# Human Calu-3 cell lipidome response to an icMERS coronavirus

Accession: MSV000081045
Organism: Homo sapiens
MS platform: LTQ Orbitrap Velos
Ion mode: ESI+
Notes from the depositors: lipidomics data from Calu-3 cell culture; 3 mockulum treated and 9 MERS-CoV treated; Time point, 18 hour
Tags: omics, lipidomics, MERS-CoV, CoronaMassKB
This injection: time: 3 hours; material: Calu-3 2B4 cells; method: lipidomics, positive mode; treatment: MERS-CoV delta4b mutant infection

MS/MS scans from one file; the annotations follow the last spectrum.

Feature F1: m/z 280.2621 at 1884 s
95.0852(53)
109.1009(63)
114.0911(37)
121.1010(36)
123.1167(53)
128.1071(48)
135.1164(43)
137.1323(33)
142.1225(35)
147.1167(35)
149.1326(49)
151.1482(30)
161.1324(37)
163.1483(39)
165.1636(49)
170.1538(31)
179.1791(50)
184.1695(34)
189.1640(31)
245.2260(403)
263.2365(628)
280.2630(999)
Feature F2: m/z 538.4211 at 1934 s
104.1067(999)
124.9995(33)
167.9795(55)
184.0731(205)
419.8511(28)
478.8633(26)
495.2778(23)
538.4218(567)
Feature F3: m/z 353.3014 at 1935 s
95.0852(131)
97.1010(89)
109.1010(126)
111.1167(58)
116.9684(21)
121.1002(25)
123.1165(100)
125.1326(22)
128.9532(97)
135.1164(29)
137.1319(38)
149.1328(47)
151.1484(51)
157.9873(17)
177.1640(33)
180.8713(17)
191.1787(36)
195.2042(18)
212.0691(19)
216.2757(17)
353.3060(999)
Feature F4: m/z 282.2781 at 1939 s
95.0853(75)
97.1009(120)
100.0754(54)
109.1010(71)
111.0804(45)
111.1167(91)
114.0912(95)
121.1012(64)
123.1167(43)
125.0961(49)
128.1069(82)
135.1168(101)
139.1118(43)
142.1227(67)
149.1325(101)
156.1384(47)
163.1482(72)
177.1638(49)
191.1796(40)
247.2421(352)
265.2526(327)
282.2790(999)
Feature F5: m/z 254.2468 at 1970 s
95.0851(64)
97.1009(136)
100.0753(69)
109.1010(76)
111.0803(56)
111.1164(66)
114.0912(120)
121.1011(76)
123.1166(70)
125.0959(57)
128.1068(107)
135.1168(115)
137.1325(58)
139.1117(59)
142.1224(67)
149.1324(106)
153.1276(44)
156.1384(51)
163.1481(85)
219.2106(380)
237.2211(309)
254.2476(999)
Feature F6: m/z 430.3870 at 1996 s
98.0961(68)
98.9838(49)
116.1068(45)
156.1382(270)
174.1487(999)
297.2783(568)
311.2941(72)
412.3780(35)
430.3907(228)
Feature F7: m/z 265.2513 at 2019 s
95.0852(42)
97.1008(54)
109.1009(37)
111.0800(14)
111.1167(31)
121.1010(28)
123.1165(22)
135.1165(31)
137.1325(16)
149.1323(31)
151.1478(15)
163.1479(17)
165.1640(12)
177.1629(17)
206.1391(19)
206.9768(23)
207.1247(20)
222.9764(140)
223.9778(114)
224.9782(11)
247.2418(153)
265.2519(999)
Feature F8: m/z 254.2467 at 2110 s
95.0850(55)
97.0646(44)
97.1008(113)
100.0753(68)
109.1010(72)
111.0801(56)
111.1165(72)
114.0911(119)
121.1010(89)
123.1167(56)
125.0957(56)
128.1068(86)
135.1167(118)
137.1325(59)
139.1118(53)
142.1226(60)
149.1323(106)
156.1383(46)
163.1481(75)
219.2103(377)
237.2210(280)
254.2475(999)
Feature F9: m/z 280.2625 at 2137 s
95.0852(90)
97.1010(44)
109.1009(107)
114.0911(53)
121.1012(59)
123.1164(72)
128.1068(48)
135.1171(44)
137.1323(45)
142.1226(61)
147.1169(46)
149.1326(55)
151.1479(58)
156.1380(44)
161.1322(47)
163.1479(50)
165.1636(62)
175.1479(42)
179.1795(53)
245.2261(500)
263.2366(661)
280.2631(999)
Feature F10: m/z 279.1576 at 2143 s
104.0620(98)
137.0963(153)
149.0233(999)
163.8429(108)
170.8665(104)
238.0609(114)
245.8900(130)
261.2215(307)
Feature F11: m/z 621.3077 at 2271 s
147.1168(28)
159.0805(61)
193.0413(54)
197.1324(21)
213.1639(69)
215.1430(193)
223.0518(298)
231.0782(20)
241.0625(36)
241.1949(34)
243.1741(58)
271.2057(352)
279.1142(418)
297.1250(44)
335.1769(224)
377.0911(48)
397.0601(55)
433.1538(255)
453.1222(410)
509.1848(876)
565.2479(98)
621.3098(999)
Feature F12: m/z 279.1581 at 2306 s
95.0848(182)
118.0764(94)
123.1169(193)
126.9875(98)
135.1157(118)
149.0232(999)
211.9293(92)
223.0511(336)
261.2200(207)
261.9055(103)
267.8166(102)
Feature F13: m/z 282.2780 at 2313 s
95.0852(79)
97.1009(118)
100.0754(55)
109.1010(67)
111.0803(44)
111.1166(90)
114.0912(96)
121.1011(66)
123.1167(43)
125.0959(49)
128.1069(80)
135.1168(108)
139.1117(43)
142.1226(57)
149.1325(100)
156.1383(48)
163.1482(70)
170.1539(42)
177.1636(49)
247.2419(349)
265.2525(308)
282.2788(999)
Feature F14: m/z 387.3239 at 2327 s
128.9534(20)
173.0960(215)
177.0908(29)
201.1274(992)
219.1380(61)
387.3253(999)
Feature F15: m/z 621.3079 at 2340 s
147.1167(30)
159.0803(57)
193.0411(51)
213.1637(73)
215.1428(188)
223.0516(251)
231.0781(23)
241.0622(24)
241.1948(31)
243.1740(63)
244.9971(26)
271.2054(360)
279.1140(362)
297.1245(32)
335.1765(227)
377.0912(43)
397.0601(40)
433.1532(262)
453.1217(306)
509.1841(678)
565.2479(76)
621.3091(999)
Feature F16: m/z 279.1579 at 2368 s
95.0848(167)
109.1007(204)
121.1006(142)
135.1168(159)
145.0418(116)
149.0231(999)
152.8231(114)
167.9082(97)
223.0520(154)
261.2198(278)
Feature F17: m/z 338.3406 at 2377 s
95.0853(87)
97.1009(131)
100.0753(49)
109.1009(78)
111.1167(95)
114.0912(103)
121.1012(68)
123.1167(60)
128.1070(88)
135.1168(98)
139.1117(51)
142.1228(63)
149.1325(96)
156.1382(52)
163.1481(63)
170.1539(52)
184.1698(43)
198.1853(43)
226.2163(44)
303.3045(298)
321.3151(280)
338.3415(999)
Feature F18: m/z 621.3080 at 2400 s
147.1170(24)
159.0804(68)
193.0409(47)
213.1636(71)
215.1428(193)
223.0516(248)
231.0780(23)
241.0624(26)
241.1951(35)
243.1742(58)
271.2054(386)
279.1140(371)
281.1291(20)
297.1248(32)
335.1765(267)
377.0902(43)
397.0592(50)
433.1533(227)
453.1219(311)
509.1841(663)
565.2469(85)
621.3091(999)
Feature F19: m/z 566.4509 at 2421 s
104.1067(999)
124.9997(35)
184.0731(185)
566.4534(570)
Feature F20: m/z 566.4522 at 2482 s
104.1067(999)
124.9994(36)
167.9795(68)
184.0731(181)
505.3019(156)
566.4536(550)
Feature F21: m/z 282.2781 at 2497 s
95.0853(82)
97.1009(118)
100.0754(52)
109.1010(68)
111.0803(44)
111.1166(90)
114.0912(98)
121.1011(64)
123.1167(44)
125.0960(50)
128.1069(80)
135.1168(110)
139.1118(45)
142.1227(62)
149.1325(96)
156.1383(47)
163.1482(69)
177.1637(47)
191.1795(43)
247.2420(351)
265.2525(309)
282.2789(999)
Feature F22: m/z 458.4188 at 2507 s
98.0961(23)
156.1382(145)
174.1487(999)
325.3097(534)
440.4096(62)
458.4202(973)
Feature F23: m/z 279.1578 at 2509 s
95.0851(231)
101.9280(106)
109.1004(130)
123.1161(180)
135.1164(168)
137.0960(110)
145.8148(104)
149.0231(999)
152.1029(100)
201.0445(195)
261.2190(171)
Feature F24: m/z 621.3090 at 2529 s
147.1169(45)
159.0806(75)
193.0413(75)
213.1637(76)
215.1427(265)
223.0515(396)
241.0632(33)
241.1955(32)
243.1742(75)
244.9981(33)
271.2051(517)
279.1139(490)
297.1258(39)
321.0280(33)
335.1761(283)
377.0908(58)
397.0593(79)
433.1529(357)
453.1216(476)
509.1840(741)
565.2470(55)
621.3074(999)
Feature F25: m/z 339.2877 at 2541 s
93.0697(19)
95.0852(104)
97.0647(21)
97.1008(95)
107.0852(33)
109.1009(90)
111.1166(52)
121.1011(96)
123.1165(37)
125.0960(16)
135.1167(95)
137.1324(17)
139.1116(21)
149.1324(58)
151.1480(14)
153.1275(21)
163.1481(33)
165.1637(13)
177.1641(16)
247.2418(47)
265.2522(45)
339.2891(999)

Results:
F1 (280.2621): Ion formula C18H34NO+; adduct and structure open. Likely class: Fatty Acyls.
Peak formulas, by exact mass: 95.0852 C7H11+ loss of C11H23NO | 109.1009 C8H13+ loss of C10H21NO | 114.0911 C6H12NO+ loss of C12H22 | 121.1010 C9H13+ loss of C9H21NO | 123.1167 C9H15+ loss of C9H19NO | 128.1071 C7H14NO+ loss of C11H20 | 135.1164 C10H15+ loss of C8H19NO | 137.1323 C10H17+ loss of C8H17NO | 142.1225 C8H16NO+ loss of C10H18 | 147.1167 C11H15+ loss of C7H19NO | 149.1326 C11H17+ loss of C7H17NO | 151.1482 C11H19+ loss of C7H15NO | 163.1483 C12H19+ loss of C6H15NO | 165.1636 C12H21+ loss of C6H13NO | 170.1538 C10H20NO+ loss of C8H14 | 179.1791 C13H23+ loss of C5H11NO | 184.1695 C11H22NO+ loss of C7H12 | 245.2260 C18H29+ loss of H2O + NH3 | 263.2365 C18H31O+ loss of NH3 | 280.2630 C18H34NO+ precursor
F2 (538.4211): Ion formula C28H61NO6P+; adduct and structure open.
Peak formulas, by exact mass: 104.1067 C5H14NO+ | 184.0731 C5H15NO4P+ | 538.4218 C28H61NO6P+ precursor
F3 (353.3014): Tentative composition C22H41O3+.
Peak formulas, by exact mass: 95.0852 C7H11+ | 97.1010 C7H13+ | 109.1010 C8H13+ | 111.1167 C8H15+ | 121.1002 C9H13+ | 123.1165 C9H15+ | 125.1326 C9H17+ | 135.1164 C10H15+ | 137.1319 C10H17+ | 149.1328 C11H17+ | 151.1484 C11H19+ | 177.1640 C13H21+ loss of C9H20O3 | 191.1787 C14H23+ loss of C8H18O3 | 353.3060 C22H41O3+ precursor
F4 (282.2781): [M+H]+ of FA 18:1 amide, C18H35NO; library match, given at the level the spectrum supports. The chain is known only by its carbons and double bonds. Class: fatty acid amide.
Peak formulas, by exact mass: 95.0853 C7H11+ loss of C11H25NO | 97.1009 C7H13+ loss of C11H23NO | 100.0754 C5H10NO+ loss of C13H26 | 109.1010 C8H13+ loss of C10H23NO | 111.0804 C7H11O+ loss of C11H25N | 111.1167 C8H15+ loss of C10H21NO | 114.0912 C6H12NO+ loss of C12H24 | 121.1012 C9H13+ loss of C9H23NO | 123.1167 C9H15+ loss of C9H21NO | 125.0961 C8H13O+ loss of C10H23N | 128.1069 C7H14NO+ loss of C11H22 | 135.1168 C10H15+ loss of C8H21NO | 139.1118 C9H15O+ loss of C9H21N | 142.1227 C8H16NO+ loss of C10H20 | 149.1325 C11H17+ loss of C7H19NO | 156.1384 C9H18NO+ loss of C9H18 | 247.2421 C18H31+ loss of H2O + NH3 | 265.2526 C18H33O+ loss of NH3 | 282.2790 C18H36NO+ precursor
F5 (254.2468): Ion C16H32NO+, likely [M+H]+ of C16H31NO; structure open. Likely class: Fatty Acyls.
Peak formulas, by exact mass: 95.0851 C7H11+ loss of C9H21NO | 97.1009 C7H13+ loss of C9H19NO | 100.0753 C5H10NO+ loss of C11H22 | 109.1010 C8H13+ loss of C8H19NO | 111.0803 C7H11O+ loss of C9H21N | 111.1164 C8H15+ loss of C8H17NO | 114.0912 C6H12NO+ loss of C10H20 | 121.1011 C9H13+ loss of C7H19NO | 123.1166 C9H15+ loss of C7H17NO | 125.0959 C8H13O+ loss of C8H19N | 128.1068 C7H14NO+ loss of C9H18 | 135.1168 C10H15+ loss of C6H17NO | 137.1325 C10H17+ loss of C6H15NO | 139.1117 C9H15O+ loss of C7H17N | 142.1224 C8H16NO+ loss of C8H16 | 153.1276 C10H17O+ loss of C6H15N | 156.1384 C9H18NO+ loss of C7H14 | 219.2106 C16H27+ loss of H2O + NH3 | 237.2211 C16H29O+ loss of NH3 | 254.2476 C16H32NO+ precursor
F6 (430.3870): Ion C25H52NO4+, likely [M+H]+ of C25H51NO4; structure open. Likely class: Fatty Acyls.
Peak formulas, by exact mass: 98.0961 C6H12N+ | 116.1068 C6H14NO+ | 156.1382 C9H18NO+ | 174.1487 C9H20NO2+ | 297.2783 C19H37O2+ loss of C6H15NO2 | 311.2941 C20H39O2+ loss of C5H13NO2 | 430.3907 C25H52NO4+ precursor
Ranked candidates for C25H51NO4 [M+H]+: 0.17 CCCCCCCCCCCCCCCC(=O)OC(C)CN(CC(C)O)CC(C)O (in silico) | 0.83 other
F7 (265.2513): Ion formula C18H33O+; adduct and structure open. Likely class: Fatty Acyls.
Peak formulas, by exact mass: 95.0852 C7H11+ loss of C11H22O | 97.1008 C7H13+ loss of C11H20O | 109.1009 C8H13+ loss of C10H20O | 111.0800 C7H11O+ loss of C11H22 | 111.1167 C8H15+ loss of C10H18O | 121.1010 C9H13+ loss of C9H20O | 123.1165 C9H15+ loss of C9H18O | 135.1165 C10H15+ loss of C8H18O | 137.1325 C10H17+ loss of C8H16O | 149.1323 C11H17+ loss of C7H16O | 151.1478 C11H19+ loss of C7H14O | 163.1479 C12H19+ loss of C6H14O | 165.1640 C12H21+ loss of C6H12O | 177.1629 C13H21+ loss of C5H12O | 247.2418 C18H31+ loss of H2O | 265.2519 C18H33O+ precursor
F8 (254.2467): Ion C16H32NO+, likely [M+H]+ of C16H31NO; structure open. Likely class: Fatty Acyls.
Peak formulas, by exact mass: 95.0850 C7H11+ loss of C9H21NO | 97.0646 C6H9O+ loss of C10H23N | 97.1008 C7H13+ loss of C9H19NO | 100.0753 C5H10NO+ loss of C11H22 | 109.1010 C8H13+ loss of C8H19NO | 111.0801 C7H11O+ loss of C9H21N | 111.1165 C8H15+ loss of C8H17NO | 114.0911 C6H12NO+ loss of C10H20 | 121.1010 C9H13+ loss of C7H19NO | 123.1167 C9H15+ loss of C7H17NO | 125.0957 C8H13O+ loss of C8H19N | 128.1068 C7H14NO+ loss of C9H18 | 135.1167 C10H15+ loss of C6H17NO | 137.1325 C10H17+ loss of C6H15NO | 139.1118 C9H15O+ loss of C7H17N | 142.1226 C8H16NO+ loss of C8H16 | 156.1383 C9H18NO+ loss of C7H14 | 219.2103 C16H27+ loss of H2O + NH3 | 237.2210 C16H29O+ loss of NH3 | 254.2475 C16H32NO+ precursor
F9 (280.2625): Ion formula C18H34NO+; adduct and structure open. Likely class: Fatty Acyls.
Peak formulas, by exact mass: 95.0852 C7H11+ loss of C11H23NO | 97.1010 C7H13+ loss of C11H21NO | 109.1009 C8H13+ loss of C10H21NO | 114.0911 C6H12NO+ loss of C12H22 | 121.1012 C9H13+ loss of C9H21NO | 123.1164 C9H15+ loss of C9H19NO | 128.1068 C7H14NO+ loss of C11H20 | 135.1171 C10H15+ loss of C8H19NO | 137.1323 C10H17+ loss of C8H17NO | 142.1226 C8H16NO+ loss of C10H18 | 147.1169 C11H15+ loss of C7H19NO | 149.1326 C11H17+ loss of C7H17NO | 151.1479 C11H19+ loss of C7H15NO | 156.1380 C9H18NO+ loss of C9H16 | 163.1479 C12H19+ loss of C6H15NO | 165.1636 C12H21+ loss of C6H13NO | 179.1795 C13H23+ loss of C5H11NO | 245.2261 C18H29+ loss of H2O + NH3 | 263.2366 C18H31O+ loss of NH3 | 280.2631 C18H34NO+ precursor
F10 (279.1576): Ion C16H23O4+, likely [M+H]+ of C16H22O4; structure open. Likely class: Benzene and substituted derivatives.
Peak formulas, by exact mass: 137.0963 C9H13O+ loss of C7H10O3 | 149.0233 C8H5O3+ loss of C8H18O
Ranked candidates for C16H22O4 [M+H]+: 0.30 Dibutyl phthalate, CCCCOC(=O)c1ccccc1C(=O)OCCCC | 0.04 Octyl hydrogen phthalate, CCCCCCCCOC(=O)c1ccccc1C(=O)O | 0.04 Diisobutyl phthalate, CC(C)COC(=O)c1ccccc1C(=O)OCC(C)C | 0.62 other
F11 (621.3077): Ion C33H51O7P2+, likely [M+H]+ of C33H50O7P2; structure open. Likely class: Benzene and substituted derivatives.
Peak formulas, by exact mass: 159.0805 C11H11O+ | 213.1639 C16H21+ | 215.1430 C15H19O+ | 223.0518 C11H12O3P+ | 241.0625 C11H14O4P+ | 243.1741 C17H23O+ | 271.2057 C19H27O+ | 279.1142 C15H20O3P+ | 297.1250 C15H22O4P+ | 335.1769 C19H28O3P+ | 377.0911 C15H23O7P2+ | 397.0601 C17H19O7P2+ | 433.1538 C19H31O7P2+ loss of C14H20 | 453.1222 C21H27O7P2+ loss of C12H24 | 509.1848 C25H35O7P2+ loss of C8H16 | 565.2479 C29H43O7P2+ loss of C4H8 | 621.3098 C33H51O7P2+ precursor
Ranked candidates for C33H50O7P2 [M+H]+: 0.30 CC(C)(C)c1ccc(OP2OCC3(CO2)COP(=O)(Oc2ccc(C(C)(C)C)cc2C(C)(C)C)OC3)c(C(C)(C)C)c1 | 0.04 CC(C)(C)c1ccc(OP2(=O)OCC3(CO2)COP(=O)(c2ccc(C(C)(C)C)cc2C(C)(C)C)OC3)c(C(C)(C)C)c1 (in silico) | 0.66 other
F12 (279.1581): Ion C16H23O4+, likely [M+H]+ of C16H22O4; structure open. Likely class: Benzene and substituted derivatives.
Peak formulas, by exact mass: 95.0848 C7H11+ loss of C9H12O4 | 123.1169 C9H15+ loss of C7H8O4 | 135.1157 C10H15+ loss of C6H8O4 | 149.0232 C8H5O3+ loss of C8H18O
Ranked candidates for C16H22O4 [M+H]+: 0.30 Dibutyl phthalate, CCCCOC(=O)c1ccccc1C(=O)OCCCC | 0.04 Diisobutyl phthalate, CC(C)COC(=O)c1ccccc1C(=O)OCC(C)C | 0.66 other
F13 (282.2780): [M+H]+ of FA 18:1 amide, C18H35NO; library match, given at the level the spectrum supports. Double-bond position and branching are not determined. (fatty acid amide).
Peak formulas, by exact mass: 95.0852 C7H11+ loss of C11H25NO | 97.1009 C7H13+ loss of C11H23NO | 100.0754 C5H10NO+ loss of C13H26 | 109.1010 C8H13+ loss of C10H23NO | 111.0803 C7H11O+ loss of C11H25N | 111.1166 C8H15+ loss of C10H21NO | 114.0912 C6H12NO+ loss of C12H24 | 121.1011 C9H13+ loss of C9H23NO | 123.1167 C9H15+ loss of C9H21NO | 125.0959 C8H13O+ loss of C10H23N | 128.1069 C7H14NO+ loss of C11H22 | 135.1168 C10H15+ loss of C8H21NO | 139.1117 C9H15O+ loss of C9H21N | 142.1226 C8H16NO+ loss of C10H20 | 149.1325 C11H17+ loss of C7H19NO | 156.1383 C9H18NO+ loss of C9H18 | 170.1539 C10H20NO+ loss of C8H16 | 247.2419 C18H31+ loss of H2O + NH3 | 265.2525 C18H33O+ loss of NH3 | 282.2788 C18H36NO+ precursor
F14 (387.3239): Tentative composition C26H43O2+.
Peak formulas, by exact mass: 173.0960 C12H13O+ | 201.1274 C14H17O+ loss of C12H26O | 219.1380 C14H19O2+ loss of C12H24 | 387.3253 C26H43O2+ precursor
F15 (621.3079): Ion C33H51O7P2+, likely [M+H]+ of C33H50O7P2; structure open. Likely class: Benzene and substituted derivatives.
Peak formulas, by exact mass: 147.1167 C11H15+ | 159.0803 C11H11O+ | 213.1637 C16H21+ | 215.1428 C15H19O+ | 223.0516 C11H12O3P+ | 241.1948 C18H25+ | 243.1740 C17H23O+ | 271.2054 C19H27O+ | 279.1140 C15H20O3P+ | 297.1245 C15H22O4P+ | 335.1765 C19H28O3P+ | 377.0912 C15H23O7P2+ | 397.0601 C17H19O7P2+ | 433.1532 C19H31O7P2+ loss of C14H20 | 453.1217 C21H27O7P2+ loss of C12H24 | 509.1841 C25H35O7P2+ loss of C8H16 | 565.2479 C29H43O7P2+ loss of C4H8 | 621.3091 C33H51O7P2+ precursor
Ranked candidates for C33H50O7P2 [M+H]+: 0.30 CC(C)(C)c1ccc(OP2OCC3(CO2)COP(=O)(Oc2ccc(C(C)(C)C)cc2C(C)(C)C)OC3)c(C(C)(C)C)c1 | 0.04 CC(C)(C)c1ccc(OP2(=O)OCC3(CO2)COP(=O)(c2ccc(C(C)(C)C)cc2C(C)(C)C)OC3)c(C(C)(C)C)c1 (in silico) | 0.66 other
F16 (279.1579): Ion C16H23O4+, likely [M+H]+ of C16H22O4; structure open. Likely class: Benzene and substituted derivatives.
Peak formulas, by exact mass: 95.0848 C7H11+ loss of C9H12O4 | 109.1007 C8H13+ loss of C8H10O4 | 121.1006 C9H13+ loss of C7H10O4 | 135.1168 C10H15+ loss of C6H8O4 | 149.0231 C8H5O3+ loss of C8H18O
Ranked candidates for C16H22O4 [M+H]+: 0.30 Dibutyl phthalate, CCCCOC(=O)c1ccccc1C(=O)OCCCC | 0.05 Diisobutyl phthalate, CC(C)COC(=O)c1ccccc1C(=O)OCC(C)C | 0.03 Octyl hydrogen phthalate, CCCCCCCCOC(=O)c1ccccc1C(=O)O | 0.62 other
F17 (338.3406): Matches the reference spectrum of FA 22:1 amide: C22H43NO, ion [M+H]+. Compound class: fatty acid amide.
Peak formulas, by exact mass: 97.1009 C7H13+ | 109.1009 C8H13+ | 111.1167 C8H15+ | 114.0912 C6H12NO+ | 121.1012 C9H13+ | 123.1167 C9H15+ | 128.1070 C7H14NO+ | 135.1168 C10H15+ | 139.1117 C9H15O+ loss of C13H29N | 142.1228 C8H16NO+ loss of C14H28 | 149.1325 C11H17+ loss of C11H27NO | 156.1382 C9H18NO+ loss of C13H26 | 163.1481 C12H19+ loss of C10H25NO | 170.1539 C10H20NO+ loss of C12H24 | 184.1698 C11H22NO+ loss of C11H22 | 198.1853 C12H24NO+ loss of C10H20 | 226.2163 C14H28NO+ loss of C8H16 | 303.3045 C22H39+ loss of H2O + NH3 | 321.3151 C22H41O+ loss of NH3 | 338.3415 C22H44NO+ precursor
F18 (621.3080): Ion C33H51O7P2+, likely [M+H]+ of C33H50O7P2; structure open. Likely class: Benzene and substituted derivatives.
Peak formulas, by exact mass: 159.0804 C11H11O+ | 213.1636 C16H21+ | 215.1428 C15H19O+ | 223.0516 C11H12O3P+ | 241.1951 C18H25+ | 243.1742 C17H23O+ | 271.2054 C19H27O+ | 279.1140 C15H20O3P+ | 297.1248 C15H22O4P+ | 335.1765 C19H28O3P+ | 377.0902 C15H23O7P2+ | 397.0592 C17H19O7P2+ | 433.1533 C19H31O7P2+ loss of C14H20 | 453.1219 C21H27O7P2+ loss of C12H24 | 509.1841 C25H35O7P2+ loss of C8H16 | 565.2469 C29H43O7P2+ loss of C4H8 | 621.3091 C33H51O7P2+ precursor
Ranked candidates for C33H50O7P2 [M+H]+: 0.30 CC(C)(C)c1ccc(OP2OCC3(CO2)COP(=O)(Oc2ccc(C(C)(C)C)cc2C(C)(C)C)OC3)c(C(C)(C)C)c1 | 0.04 CC(C)(C)c1ccc(OP2(=O)OCC3(CO2)COP(=O)(c2ccc(C(C)(C)C)cc2C(C)(C)C)OC3)c(C(C)(C)C)c1 (in silico) | 0.66 other
F19 (566.4509): Ion formula C30H65NO6P+; adduct and structure open. Likely class: Glycerophospholipids.
Peak formulas, by exact mass: 104.1067 C5H14NO+ | 184.0731 C5H15NO4P+ | 566.4534 C30H65NO6P+ precursor
F20 (566.4522): Ion C30H65NO6P+, likely [M+H]+ of C30H64NO6P; structure open. Likely class: Glycerophospholipids.
Peak formulas, by exact mass: 104.1067 C5H14NO+ | 184.0731 C5H15NO4P+ | 566.4536 C30H65NO6P+ precursor
F21 (282.2781): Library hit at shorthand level: FA 18:1 amide | C18H35NO | [M+H]+. The chain is known only by its carbons and double bonds. Compound class: fatty acid amide.
Peak formulas, by exact mass: 95.0853 C7H11+ loss of C11H25NO | 97.1009 C7H13+ loss of C11H23NO | 100.0754 C5H10NO+ loss of C13H26 | 109.1010 C8H13+ loss of C10H23NO | 111.0803 C7H11O+ loss of C11H25N | 111.1166 C8H15+ loss of C10H21NO | 114.0912 C6H12NO+ loss of C12H24 | 121.1011 C9H13+ loss of C9H23NO | 123.1167 C9H15+ loss of C9H21NO | 125.0960 C8H13O+ loss of C10H23N | 128.1069 C7H14NO+ loss of C11H22 | 135.1168 C10H15+ loss of C8H21NO | 139.1118 C9H15O+ loss of C9H21N | 142.1227 C8H16NO+ loss of C10H20 | 149.1325 C11H17+ loss of C7H19NO | 156.1383 C9H18NO+ loss of C9H18 | 247.2420 C18H31+ loss of H2O + NH3 | 265.2525 C18H33O+ loss of NH3 | 282.2789 C18H36NO+ precursor
F22 (458.4188): Ion C27H56NO4+, likely [M+H]+ of C27H55NO4; structure open. Likely class: Fatty Acyls.
Peak formulas, by exact mass: 156.1382 C9H18NO+ | 174.1487 C9H20NO2+ | 325.3097 C21H41O2+ loss of C6H15NO2 | 440.4096 C27H54NO3+ loss of H2O | 458.4202 C27H56NO4+ precursor
Ranked candidates for C27H55NO4 [M+H]+: 0.10 CCCCCCCCCCCCCCCCCC(=O)OC(C)CN(CC(C)O)CC(C)O (in silico) | 0.90 other
F23 (279.1578): Ion C16H23O4+, likely [M+H]+ of C16H22O4; structure open. Likely class: Benzene and substituted derivatives.
Peak formulas, by exact mass: 95.0851 C7H11+ loss of C9H12O4 | 109.1004 C8H13+ loss of C8H10O4 | 123.1161 C9H15+ loss of C7H8O4 | 135.1164 C10H15+ loss of C6H8O4 | 137.0960 C9H13O+ loss of C7H10O3 | 149.0231 C8H5O3+ loss of C8H18O
Ranked candidates for C16H22O4 [M+H]+: 0.30 Dibutyl phthalate, CCCCOC(=O)c1ccccc1C(=O)OCCCC | 0.05 Diisobutyl phthalate, CC(C)COC(=O)c1ccccc1C(=O)OCC(C)C | 0.65 other
F24 (621.3090): Ion C33H51O7P2+, likely [M+H]+ of C33H50O7P2; structure open. Likely class: Benzene and substituted derivatives.
Peak formulas, by exact mass: 147.1169 C11H15+ | 159.0806 C11H11O+ | 213.1637 C16H21+ | 215.1427 C15H19O+ | 223.0515 C11H12O3P+ | 241.0632 C11H14O4P+ | 241.1955 C18H25+ | 243.1742 C17H23O+ | 244.9981 C5H11O7P2+ | 271.2051 C19H27O+ | 279.1139 C15H20O3P+ | 321.0280 C11H15O7P2+ | 335.1761 C19H28O3P+ | 377.0908 C15H23O7P2+ | 397.0593 C17H19O7P2+ | 433.1529 C19H31O7P2+ loss of C14H20 | 453.1216 C21H27O7P2+ loss of C12H24 | 509.1840 C25H35O7P2+ loss of C8H16 | 565.2470 C29H43O7P2+ loss of C4H8 | 621.3074 C33H51O7P2+ precursor
Ranked candidates for C33H50O7P2 [M+H]+: 0.30 CC(C)(C)c1ccc(OP2OCC3(CO2)COP(=O)(Oc2ccc(C(C)(C)C)cc2C(C)(C)C)OC3)c(C(C)(C)C)c1 | 0.04 CC(C)(C)c1ccc(OP2(=O)OCC3(CO2)COP(=O)(c2ccc(C(C)(C)C)cc2C(C)(C)C)OC3)c(C(C)(C)C)c1 (in silico) | 0.66 other
F25 (339.2877): Ion formula C21H39O3+; adduct and structure open.
Peak formulas, by exact mass: 93.0697 C7H9+ | 95.0852 C7H11+ | 97.0647 C6H9O+ | 97.1008 C7H13+ | 107.0852 C8H11+ | 109.1009 C8H13+ | 111.1166 C8H15+ | 121.1011 C9H13+ | 123.1165 C9H15+ | 125.0960 C8H13O+ | 135.1167 C10H15+ | 137.1324 C10H17+ | 139.1116 C9H15O+ | 149.1324 C11H17+ loss of C10H22O3 | 151.1480 C11H19+ loss of C10H20O3 | 153.1275 C10H17O+ loss of C11H22O2 | 163.1481 C12H19+ loss of C9H20O3 | 165.1637 C12H21+ loss of C9H18O3 | 177.1641 C13H21+ loss of C8H18O3 | 247.2418 C18H31+ loss of C3H8O3 | 265.2522 C18H33O+ loss of C3H6O2 | 339.2891 C21H39O3+ precursor
